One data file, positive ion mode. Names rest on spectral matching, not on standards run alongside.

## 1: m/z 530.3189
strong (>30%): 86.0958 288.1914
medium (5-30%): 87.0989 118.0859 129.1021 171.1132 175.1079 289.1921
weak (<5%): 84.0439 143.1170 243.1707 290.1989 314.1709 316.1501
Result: Ion C24H44N5O8+, likely [M+H]+ of C24H43N5O8; structure open. RT = 117 s.
Assigned peaks: 86.0958 = C5H12N+; 118.0859 = C5H12NO2+; 129.1021 = C6H13N2O+; 171.1132 = C8H15N2O2+; 175.1079 = C7H15N2O3+; 288.1914 = C13H26N3O4+

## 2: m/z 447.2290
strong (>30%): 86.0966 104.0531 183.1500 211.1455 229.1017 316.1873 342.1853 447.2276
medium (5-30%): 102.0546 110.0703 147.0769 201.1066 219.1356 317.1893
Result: Ion C19H35N4O6S+, likely [M+H]+ of C19H34N4O6S; structure open. RT = 123 s.
Assigned peaks: 86.0966 = C5H12N+; 102.0546 = C4H8NO2+; 104.0531 = C4H10NS+; 110.0703 = C5H8N3+; 147.0769 = C5H11N2O3+; 183.1500 = C10H19N2O+; 201.1066 = C9H17N2OS+; 211.1455 = C11H19N2O2+; 219.1356 = C12H17N3O+•; 316.1873 = C14H26N3O5+; 342.1853 = C16H28N3O3S+; 447.2276 = C19H35N4O6S+ precursor
Structure candidates for C19H34N4O6S [M+H]+, most likely first: 8% CSCCC(N)C(=O)N1CCCC1C(=O)NC(CC(C)C)C(=O)NC(CO)C(=O)O (in silico); 7% CCC(C)C(NC(=O)C1CCCN1C(=O)C(N)CCSC)C(=O)NC(CO)C(=O)O (in silico); 85% not listed

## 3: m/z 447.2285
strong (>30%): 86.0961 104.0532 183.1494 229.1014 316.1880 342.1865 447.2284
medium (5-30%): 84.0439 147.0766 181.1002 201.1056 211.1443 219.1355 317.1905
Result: Ion C19H35N4O6S+, likely [M+H]+ of C19H34N4O6S; structure open. RT = 123 s.
Assigned peaks: 84.0439 = C4H6NO+; 86.0961 = C5H12N+; 104.0532 = C4H10NS+; 147.0766 = C5H11N2O3+; 183.1494 = C10H19N2O+; 201.1056 = C9H17N2OS+; 211.1443 = C11H19N2O2+; 219.1355 = C12H17N3O+•; 342.1865 = C16H28N3O3S+; 447.2284 = C19H35N4O6S+ precursor
Structure candidates for C19H34N4O6S [M+H]+, most likely first: 8% CSCCC(N)C(=O)N1CCCC1C(=O)NC(CC(C)C)C(=O)NC(CO)C(=O)O (in silico); 7% CCC(C)C(NC(=O)C1CCCN1C(=O)C(N)CCSC)C(=O)NC(CO)C(=O)O (in silico); 85% not listed

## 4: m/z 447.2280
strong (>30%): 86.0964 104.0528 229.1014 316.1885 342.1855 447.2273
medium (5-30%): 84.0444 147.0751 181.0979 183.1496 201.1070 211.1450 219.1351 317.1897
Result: Ion C19H35N4O6S+, likely [M+H]+ of C19H34N4O6S; structure open. RT = 124 s.
Assigned peaks: 84.0444 = C4H6NO+; 86.0964 = C5H12N+; 104.0528 = C4H10NS+; 147.0751 = C5H11N2O3+; 181.0979 = C9H13N2O2+; 183.1496 = C10H19N2O+; 201.1070 = C9H17N2OS+; 211.1450 = C11H19N2O2+; 219.1351 = C9H19N2O4+; 342.1855 = C16H28N3O3S+; 447.2273 = C19H35N4O6S+ precursor
Structure candidates for C19H34N4O6S [M+H]+, most likely first: 8% CSCCC(N)C(=O)N1CCCC1C(=O)NC(CC(C)C)C(=O)NC(CO)C(=O)O (in silico); 7% CCC(C)C(NC(=O)C1CCCN1C(=O)C(N)CCSC)C(=O)NC(CO)C(=O)O (in silico); 85% not listed

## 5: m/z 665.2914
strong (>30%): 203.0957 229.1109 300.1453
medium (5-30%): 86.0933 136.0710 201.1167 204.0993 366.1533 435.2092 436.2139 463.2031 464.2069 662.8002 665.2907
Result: Unknown. RT = 137 s

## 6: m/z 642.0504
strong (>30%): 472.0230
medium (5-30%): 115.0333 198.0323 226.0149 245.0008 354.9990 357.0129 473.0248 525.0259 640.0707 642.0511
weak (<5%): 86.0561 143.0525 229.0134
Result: Not annotated. RT = 145 s

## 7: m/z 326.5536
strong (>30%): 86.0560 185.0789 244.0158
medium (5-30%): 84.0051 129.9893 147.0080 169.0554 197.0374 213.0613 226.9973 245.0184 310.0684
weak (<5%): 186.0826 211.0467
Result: Not annotated. RT = 146 s

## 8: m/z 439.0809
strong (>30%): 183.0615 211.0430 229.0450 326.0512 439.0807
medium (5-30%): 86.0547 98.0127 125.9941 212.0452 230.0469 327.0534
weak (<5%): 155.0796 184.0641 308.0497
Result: Not annotated. RT = 152 s

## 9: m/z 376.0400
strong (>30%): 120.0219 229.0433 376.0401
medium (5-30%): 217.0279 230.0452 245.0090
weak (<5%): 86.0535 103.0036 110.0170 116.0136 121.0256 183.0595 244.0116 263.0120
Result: No annotation. RT = 154 s

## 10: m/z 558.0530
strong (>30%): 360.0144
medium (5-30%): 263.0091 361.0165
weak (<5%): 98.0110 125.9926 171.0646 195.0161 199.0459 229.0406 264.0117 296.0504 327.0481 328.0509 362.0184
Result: No confident match or formula. RT = 157 s

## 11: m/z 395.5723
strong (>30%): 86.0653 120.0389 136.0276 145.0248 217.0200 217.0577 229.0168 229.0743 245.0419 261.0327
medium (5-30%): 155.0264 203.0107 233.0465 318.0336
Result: Unassigned. RT = 163 s

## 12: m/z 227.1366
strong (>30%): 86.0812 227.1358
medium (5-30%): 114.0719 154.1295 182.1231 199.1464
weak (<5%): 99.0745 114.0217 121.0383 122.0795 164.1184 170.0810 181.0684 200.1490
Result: Unassigned. RT = 170 s

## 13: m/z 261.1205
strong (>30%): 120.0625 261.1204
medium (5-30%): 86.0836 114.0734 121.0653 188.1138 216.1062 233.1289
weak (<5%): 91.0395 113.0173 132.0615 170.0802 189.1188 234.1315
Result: Unassigned. RT = 171 s

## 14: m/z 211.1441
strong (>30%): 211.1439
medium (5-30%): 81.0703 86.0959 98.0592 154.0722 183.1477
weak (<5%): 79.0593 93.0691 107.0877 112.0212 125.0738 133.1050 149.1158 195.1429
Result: Ion formula C11H19N2O2+; adduct and structure open. Class: Carboxylic acids and derivatives. RT = 189 s.
Assigned peaks: 81.0703 = C6H9+; 86.0959 = C5H12N+; 93.0691 = C7H9+; 98.0592 = C5H8NO+; 183.1477 = C10H19N2O+ (CO lost); 211.1439 = C11H19N2O2+ precursor
Structure candidates for C11H18N2O2 [M+H]+, most likely first: 11% Cyclo(proline-leucine), CC(C)CC1NC(=O)C2CCCN2C1=O; 89% not listed

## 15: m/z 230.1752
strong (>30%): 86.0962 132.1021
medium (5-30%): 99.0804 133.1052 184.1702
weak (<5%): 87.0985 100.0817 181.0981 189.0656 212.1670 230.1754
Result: Ion C12H24NO3+, likely [M+H]+ of C12H23NO3; structure open. Class: Carboxylic acids and derivatives. RT = 191 s.
Assigned peaks: 86.0962 = C5H12N+; 99.0804 = C6H11O+; 132.1021 = C6H14NO2+ (C6H10O lost); 184.1702 = C11H22NO+ (CH2O2 lost); 230.1754 = C12H24NO3+ precursor

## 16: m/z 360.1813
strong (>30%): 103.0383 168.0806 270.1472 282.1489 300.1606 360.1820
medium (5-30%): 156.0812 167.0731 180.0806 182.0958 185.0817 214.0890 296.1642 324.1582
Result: Ion C20H26NO5+, likely [M+H]+ of C20H25NO5; structure open. RT = 191 s.
Assigned peaks: 103.0383 = C4H7O3+; 156.0812 = C11H10N+; 167.0731 = C12H9N+•; 168.0806 = C12H10N+; 180.0806 = C13H10N+; 182.0958 = C13H12N+; 185.0817 = C9H13O4+; 270.1472 = C17H20NO2+ (C3H6O3 lost); 282.1489 = C18H20NO2+ (C2H6O3 lost); 296.1642 = C19H22NO2+ (CH2O2 + H2O lost); 300.1606 = C18H22NO3+ (C2H4O2 lost); 324.1582 = C20H22NO3+ (2 H2O lost); 360.1820 = C20H26NO5+ precursor

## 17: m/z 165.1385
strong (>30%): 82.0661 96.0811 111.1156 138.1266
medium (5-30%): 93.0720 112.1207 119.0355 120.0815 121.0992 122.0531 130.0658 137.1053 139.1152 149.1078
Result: Ion C10H17N2+, likely [M+H]+ of C10H16N2; structure open. RT = 196 s.
Assigned peaks: 82.0661 = C5H8N+ (C5H9N lost); 96.0811 = C6H10N+ (C4H7N lost); 111.1156 = C8H15+ (C2H2N2 lost); 120.0815 = C8H10N+ (C2H7N lost); 138.1266 = C9H16N+ (HCN lost); 149.1078 = C9H13N2+ (CH4 lost)
Structure candidates for C10H16N2 [M+H]+, most likely first: 8% decanedinitrile, N#CCCCCCCCCC#N; 6% C1=C(C2=NCCCC2)CCCN1; 86% not listed

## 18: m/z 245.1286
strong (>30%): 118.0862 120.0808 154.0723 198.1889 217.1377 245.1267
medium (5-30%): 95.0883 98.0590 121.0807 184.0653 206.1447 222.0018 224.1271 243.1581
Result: Ion C14H17N2O2+, likely [M+H]+ of C14H16N2O2; structure open. RT = 209 s.
Assigned peaks: 98.0590 = C5H8NO+; 118.0862 = C5H12NO2+; 120.0808 = C8H10N+; 154.0723 = C7H10N2O2+•; 245.1267 = C14H17N2O2+ precursor
Structure candidates for C14H16N2O2 [M+H]+, most likely first: 34% cyclo(L-Phe-D-Pro), O=C1NC(Cc2ccccc2)C(=O)N2CCCC12; 66% not listed

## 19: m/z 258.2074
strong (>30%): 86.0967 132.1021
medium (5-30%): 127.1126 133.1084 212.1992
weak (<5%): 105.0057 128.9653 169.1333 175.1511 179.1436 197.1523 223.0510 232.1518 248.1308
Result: Ion C14H28NO3+, likely [M+H]+ of C14H27NO3; structure open. RT = 225 s.
Assigned peaks: 86.0967 = C5H12N+; 127.1126 = C8H15O+; 132.1021 = C6H14NO2+; 197.1523 = C12H21O2+ (C2H7NO lost); 212.1992 = C13H26NO+ (CH2O2 lost)
Structure candidates for C14H27NO3 [M+H]+, most likely first: 14% Leu-C8:0, CCCCCCCC(=O)NC(CC(C)C)C(=O)O; 6% 3-methyl-2-(octanoylamino)pentanoic acid, CCCCCCCC(=O)NC(C(=O)O)C(C)CC (in silico); 80% not listed

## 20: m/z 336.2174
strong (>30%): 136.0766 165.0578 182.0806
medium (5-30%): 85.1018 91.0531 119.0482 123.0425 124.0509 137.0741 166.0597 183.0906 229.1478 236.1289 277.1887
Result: [M+H]+ of C19H29NO4. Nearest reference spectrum C10:0 N-Acyl Tyrosine, CCCCCCCCCC(=O)NC(Cc1ccc(O)cc1)C(=O)O; the fit is partial, so an isomer is as likely. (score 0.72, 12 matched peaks). RT = 226 s.
Assigned peaks: 85.1018 = C6H13+; 91.0531 = C7H7+; 119.0482 = C8H7O+; 136.0766 = C8H10NO+; 165.0578 = C12H7N+•; 182.0806 = C9H12NO3+

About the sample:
Organism listed for the study: Homo sapiens
Mass spectrometer: maXis
Preparation in this study: Culture supernatant cleaned by Oasis HLB SPE (wash 5% methanol, elute 100% methanol); reverse phase C18 LC-MS, positive ESI, maXis Impact HD.
Method: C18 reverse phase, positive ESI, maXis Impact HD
Medium: tryptic soy broth
Extract: SPE, 100% methanol elution
Material: culture supernatant
Strain: Bifidobacterium adolescentis L2-32
Setting: anaerobic
Title: HMP cultures full set
